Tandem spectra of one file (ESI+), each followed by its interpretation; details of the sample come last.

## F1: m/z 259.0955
80.949 / 3; 161.057 / 3; 175.065 / 3; 205.050 / 6 "C11H9O4+ (C4H6 lost)"; 217.049 / 8 "C12H9O4+ (C3H6 lost)"; 217.087 / 3; 218.054 / 3; 218.087 / 3; 227.068 / 4 "C14H11O3+ (CH4O lost)"; 229.050 / 16 "C13H9O4+ (C2H6 lost)"; 243.065 / 9 "C14H11O4+ (CH4 lost)"; 244.071 / 3; 253.866 / 2; 259.096 / 100 "C15H15O4+ (precursor)"
ID: Ion formula C15H15O4+; adduct and structure open. It comes off at 12.5 min.
Ranked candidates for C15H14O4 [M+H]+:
  Xanthoxyletin, COc1c2c(cc3oc(=O)ccc13)OC(C)(C)C=C2: 9%
  Alloxanthoxyletin, COc1cc2oc(=O)ccc2c2c1C=CC(C)(C)O2: 4%
  Luvangetin, COc1c2c(cc3ccc(=O)oc13)C=CC(C)(C)O2: 3%
  none of these: 84%

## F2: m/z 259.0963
90.975 / 4; 177.055 / 7 "C10H9O3+ (C5H6O lost)"; 185.060 / 4 "C12H9O2+ (C3H6O2 lost)"; 189.052 / 12 "C11H9O3+ (C4H6O lost)"; 202.038 / 4; 203.033 / 5 "C11H7O4+ (C4H8 lost)"; 205.052 / 8; 213.048 / 4; 217.051 / 7; 226.065 / 4; 227.069 / 9 "C14H11O3+ (CH4O lost)"; 229.047 / 20 "C13H9O4+ (C2H6 lost)"; 244.071 / 4; 259.096 / 100 "C15H15O4+ (precursor)"
ID: Ion formula C15H15O4+; adduct and structure open. It comes off at 12.5 min.
Ranked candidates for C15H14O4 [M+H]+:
  Xanthoxyletin, COc1c2c(cc3oc(=O)ccc13)OC(C)(C)C=C2: 7%
  Alloxanthoxyletin, COc1cc2oc(=O)ccc2c2c1C=CC(C)(C)O2: 6%
  none of these: 87%

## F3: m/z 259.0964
189.057 / 5; 196.176 / 4; 203.035 / 3; 205.049 / 5 "C11H9O4+ (C4H6 lost)"; 213.053 / 6 "C13H9O3+ (C2H6O lost)"; 217.046 / 6; 217.086 / 3 "C13H13O3+ (C2H2O lost)"; 226.061 / 4; 227.067 / 6 "C14H11O3+ (CH4O lost)"; 229.049 / 20 "C13H9O4+ (C2H6 lost)"; 231.061 / 3; 243.068 / 6; 244.064 / 3; 259.095 / 100 "C15H15O4+ (precursor)"
ID: Ion formula C15H15O4+; adduct and structure open. It comes off at 12.6 min.

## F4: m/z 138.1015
97.074 / 4; 110.071 / 6 "C5H8N3+ (C2H4 lost)"; 121.075 / 5 "C7H9N2+ (NH3 lost)"; 138.103 / 100 "C7H12N3+ (precursor)"
ID: Ion formula C7H12N3+; adduct and structure open. It comes off at 13.4 min.

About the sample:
Source: Citrus sinensis
Mass spectrometer: maXis 4G
Preparation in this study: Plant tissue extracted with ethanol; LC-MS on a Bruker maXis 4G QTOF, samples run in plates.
Health: Sick
Hlb disease rating: 5
Material: Roots
Genotype: rootstock: Swingle
Strain: Valencia
Study: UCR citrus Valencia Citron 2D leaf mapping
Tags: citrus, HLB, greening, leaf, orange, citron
